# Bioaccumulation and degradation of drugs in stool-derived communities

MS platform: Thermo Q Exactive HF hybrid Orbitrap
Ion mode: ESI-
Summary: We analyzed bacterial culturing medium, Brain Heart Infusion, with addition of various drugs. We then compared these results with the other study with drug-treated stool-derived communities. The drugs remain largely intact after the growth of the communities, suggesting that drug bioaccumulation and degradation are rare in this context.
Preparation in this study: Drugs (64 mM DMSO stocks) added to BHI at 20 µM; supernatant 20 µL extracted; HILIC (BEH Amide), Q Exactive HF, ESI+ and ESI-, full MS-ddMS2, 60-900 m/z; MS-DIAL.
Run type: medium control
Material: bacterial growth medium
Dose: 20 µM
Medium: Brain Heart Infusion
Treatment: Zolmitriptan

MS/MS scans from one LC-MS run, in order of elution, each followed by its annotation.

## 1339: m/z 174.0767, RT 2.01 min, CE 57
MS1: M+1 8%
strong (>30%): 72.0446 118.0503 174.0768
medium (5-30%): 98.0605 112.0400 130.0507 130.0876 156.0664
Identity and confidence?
Ion formula C7H12NO4-; adduct and structure open.
Peak assignments: 72.0446 = C3H6NO- | 98.0605 = C5H8NO- (loss of C2H4O3) | 112.0400 = C5H6NO2- (loss of C2H6O2) | 118.0503 = C4H8NO3- (loss of C3H4O) | 130.0507 = C5H8NO3- (loss of C2H4O) | 130.0876 = C6H12NO2- (loss of CO2) | 156.0664 = C7H10NO3- (loss of H2O) | 174.0768 = precursor

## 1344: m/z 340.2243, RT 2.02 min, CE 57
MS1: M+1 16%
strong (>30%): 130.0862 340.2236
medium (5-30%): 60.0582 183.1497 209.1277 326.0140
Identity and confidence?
Ion formula C17H30N3O4-; adduct and structure open.
Peak assignments: 130.0862 = C6H12NO2- | 183.1497 = C10H19N2O- | 209.1277 = C11H17N2O2- | 340.2236 = precursor

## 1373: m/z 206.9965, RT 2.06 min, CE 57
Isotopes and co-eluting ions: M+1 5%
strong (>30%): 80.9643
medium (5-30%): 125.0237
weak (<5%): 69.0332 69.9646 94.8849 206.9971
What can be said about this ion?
Likely formula C6H8O6S ([M-H]-, ion C6H7O6S-).
Peak assignments: 80.9643 = HO3S- | 125.0237 = C6H5O3- (loss of H2O3S) | 206.9971 = precursor
Possible structures for C6H8O6S [M-H]- (probability): hydroxy-[5-(hydroxymethyl)furan-2-yl]methanesulfonic acid, O=S(=O)(O)C(O)c1ccc(CO)o1, p=0.20 | something else, p=0.80

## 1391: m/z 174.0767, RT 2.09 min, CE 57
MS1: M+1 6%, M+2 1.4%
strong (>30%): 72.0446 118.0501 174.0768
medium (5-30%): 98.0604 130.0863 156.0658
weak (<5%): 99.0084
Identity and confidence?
Ion formula C7H12NO4-; adduct and structure open. Likely class: Carboxylic acids and derivatives.
Peak assignments: 72.0446 = C3H6NO- | 98.0604 = C5H8NO- (loss of C2H4O3) | 118.0501 = C4H8NO3- (loss of C3H4O) | 130.0863 = C6H12NO2- (loss of CO2) | 156.0658 = C7H10NO3- (loss of H2O) | 174.0768 = precursor

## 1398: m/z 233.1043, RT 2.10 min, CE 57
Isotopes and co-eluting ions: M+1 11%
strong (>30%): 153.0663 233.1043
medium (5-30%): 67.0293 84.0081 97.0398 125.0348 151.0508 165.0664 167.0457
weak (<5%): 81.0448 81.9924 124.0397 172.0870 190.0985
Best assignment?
Cyclo(his-pro), C11H14N4O2, [M-H]-, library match (level 2). SMILES O=C1NC(Cc2cnc[nH]2)C(=O)N2CCCC12 A positional isomer or stereoisomer could give the same spectrum. Compound class: Organic acids and derivatives / Carboxylic acids and derivatives.
Peak assignments: 67.0293 = C3H3N2- | 81.0448 = C4H5N2- (*Cc1cnc[nH]1) | 84.0081 = C3H2NO2- | 97.0398 = C4H5N2O- | 125.0348 = C5H5N2O2- | 151.0508 = C7H7N2O2- (*C1NC(=O)C2CCCN2C1=O) | 153.0663 = C7H9N2O2- (*C1NC(=O)C2CCCN2C1=O) | 165.0664 = C8H9N2O2- (*CC1NC(=O)C2CCCN2C1=O) | 190.0985 = C10H12N3O- (loss of HNCO) | 233.1043 = precursor
